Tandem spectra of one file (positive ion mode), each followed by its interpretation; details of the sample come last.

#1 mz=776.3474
- 203.1032 Th / 100 "C8H15N2O4+"
- 411.1885 Th / 67
- 70.0660 Th / 40 "C4H8N+"
- 136.0761 Th / 33 "C8H10NO+"
- 340.1510 Th / 21 "C15H22N3O6+"
- 225.1240 Th / 19 "C11H17N2O3+"
- 197.1291 Th / 16 "C10H17N2O2+"
- 383.1934 Th / 16
- 159.0768 Th / 15 "C6H11N2O3+"
- 366.1668 Th / 11 "C17H24N3O6+"
- 546.2573 Th / 5
- 574.2522 Th / 5
- 70.0296 Th / 4
- 187.0721 Th / 3
- 261.1236 Th / 3
- 365.1836 Th / 3
- 294.1451 Th / 3
- 88.0401 Th / 3
- 312.1557 Th / 2
- 86.0971 Th / 2
- 223.1448 Th / 2
- 233.1288 Th / 2
-> Ion C35H50N7O13+, likely [M+H]+ of C35H49N7O13; structure open. Likely class: Polypeptides. Estimated probability 0.92. Observed at 8.1 min.
Chance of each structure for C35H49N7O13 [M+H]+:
- 0.10 CC(C)CC(NC(=O)C1CCC(=O)N1)C(=O)NC(CC(=O)O)C(=O)NC(C)C(=O)NC(Cc1ccc(O)cc1)C(=O)N1CCCC1C(=O)NC(CO)C(=O)O (in silico)
- 0.90 none of these

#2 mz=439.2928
- 70.0660 Th / 100 "C4H8N+"
- 229.1553 Th / 88 "C11H21N2O3+"
- 211.1447 Th / 75 "C11H19N2O2+"
- 183.1498 Th / 62 "C10H19N2O+"
- 86.0972 Th / 41 "C5H12N+"
- 324.2289 Th / 22 "C17H30N3O3+ (C5H9NO2 lost)"
- 439.2928 Th / 21 "precursor"
- 326.2082 Th / 20 "C16H28N3O4+ (C6H11NO lost)"
- 116.0711 Th / 17 "C5H10NO2+"
- 98.0608 Th / 5 "C5H8NO+"
- 126.0556 Th / 3
- 296.2340 Th / 2
- 342.2401 Th / 2
-> Ion C22H39N4O5+, likely [M+H]+ of C22H38N4O5; structure open. Estimated probability 0.99. Observed at 8.1 min.
Chance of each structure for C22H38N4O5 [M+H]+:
- 0.04 CC(C)CC(N)C(=O)N1CCCC1C(=O)N1CCCC1C(=O)NC(CC(C)C)C(=O)O
- 0.04 CCC(C)C(NC(=O)C1CCCN1C(=O)C1CCCN1C(=O)C(N)CC(C)C)C(=O)O (in silico)
- 0.03 CCC(C)C(N)C(=O)N1CCCC1C(=O)N1CCCC1C(=O)NC(C(=O)O)C(C)CC (in silico)
- 0.03 CCC(C)C(N)C(=O)N1CCCC1C(=O)N1CCCC1C(=O)NC(CC(C)C)C(=O)O (in silico)
- 0.86 none of these

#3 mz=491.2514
- 70.0660 Th / 100 "C4H8N+"
- 120.0814 Th / 29 "C8H10N+"
- 345.1857 Th / 24 "C22H23N3O+•"
- 377.1728 Th / 21 "C19H25N2O6+ (C5H10N2O lost)"
- 71.0693 Th / 17
- 227.1031 Th / 16 "C10H15N2O4+"
- 217.1342 Th / 16 "C13H17N2O+"
- 218.1378 Th / 15
- 246.1325 Th / 14
- 104.0535 Th / 13
- 199.1085 Th / 13 "C9H15N2O3+"
- 228.1067 Th / 12
- 375.1754 Th / 11
- 344.1826 Th / 11 "C15H26N3O6+ (C9H9NO lost)"
- 116.0712 Th / 10 "C5H10NO2+"
- 245.1288 Th / 9 "C14H17N2O2+"
- 229.1191 Th / 9 "C10H17N2O4+"
- 86.0971 Th / 9 "C5H12N+"
- 121.0846 Th / 8
- 230.1225 Th / 8
- 229.1553 Th / 7 "C11H21N2O3+"
- 264.1432 Th / 6
-> Ion C24H35N4O7+, likely [M+H]+ of C24H34N4O7; structure open. Estimated probability 0.95. Observed at 8.0 min.
Chance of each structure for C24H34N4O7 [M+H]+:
- 0.19 CC(C)C(NC(=O)C(CCC(=O)O)NC(=O)C1CCCN1C(=O)C(N)Cc1ccccc1)C(=O)O (in silico)
- 0.81 none of these

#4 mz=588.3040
- 70.0660 Th / 100 "C4H8N+"
- 344.1823 Th / 84 "C15H26N3O6+"
- 227.1032 Th / 50 "C10H15N2O4+"
- 199.1083 Th / 28 "C9H15N2O3+"
- 217.1341 Th / 21 "C13H17N2O+"
- 229.1191 Th / 14 "C10H17N2O4+"
- 588.3052 Th / 11 "precursor"
- 245.1290 Th / 11 "C14H17N2O2+"
- 211.1446 Th / 7 "C11H19N2O2+"
- 183.1499 Th / 7 "C10H19N2O+"
- 491.2517 Th / 6 "C24H35N4O7+ (C5H7NO lost)"
- 326.1716 Th / 5 "C15H24N3O5+"
- 247.1292 Th / 5 "C10H19N2O5+"
- 120.0812 Th / 5 "C8H10N+"
- 263.1505 Th / 4
- 155.0818 Th / 4
- 183.1134 Th / 4
- 197.1290 Th / 4
- 286.1768 Th / 3
- 287.1805 Th / 3
- 86.0972 Th / 2
- 235.1558 Th / 2
-> Ion C29H42N5O8+, likely [M+H]+ of C29H41N5O8; structure open. Likely class: Polypeptides. Estimated probability 0.93. Observed at 8.0 min.
Chance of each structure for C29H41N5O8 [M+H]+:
- 0.17 CC(C)C(NC(=O)C(CCC(=O)O)NC(=O)C1CCCN1C(=O)C(Cc1ccccc1)NC(=O)C1CCCN1)C(=O)O (in silico)
- 0.05 CC(C)C(NC(=O)C(CCC(=O)O)NC(=O)C1CCCN1C(=O)C1CCCN1C(=O)C(N)Cc1ccccc1)C(=O)O (in silico)
- 0.78 none of these

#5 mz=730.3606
- 70.0660 Th / 100 "C4H8N+"
- 244.1662 Th / 53 "C11H22N3O3+"
- 730.3608 Th / 38 "precursor"
- 217.1342 Th / 25 "C13H17N2O+"
- 226.1555 Th / 16 "C11H20N3O2+"
- 129.1028 Th / 16 "C6H13N2O+"
- 147.1132 Th / 14 "C6H15N2O2+"
- 84.0816 Th / 10 "C5H10N+"
- 340.1329 Th / 7
- 488.2871 Th / 6
- 130.0867 Th / 5 "C6H12NO2+"
- 101.1079 Th / 4 "C5H13N2+"
- 167.0820 Th / 3
- 245.1294 Th / 3
- 391.2347 Th / 3
- 257.0963 Th / 2
- 209.1287 Th / 2
- 120.0813 Th / 2
- 487.2018 Th / 1
- 243.0807 Th / 1
-> Ion C35H52N7O8S+, likely [M+H]+ of C35H51N7O8S; structure open. Estimated probability 0.98. Observed at 8.1 min.

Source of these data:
Species: Pseudomonas fluorescens
MS platform: Q Exactive
Preparation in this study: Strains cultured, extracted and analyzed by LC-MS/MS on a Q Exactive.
Sample: strain: XD-MeHg-B2
Title: Tiny Earth JGI strains Batch 1
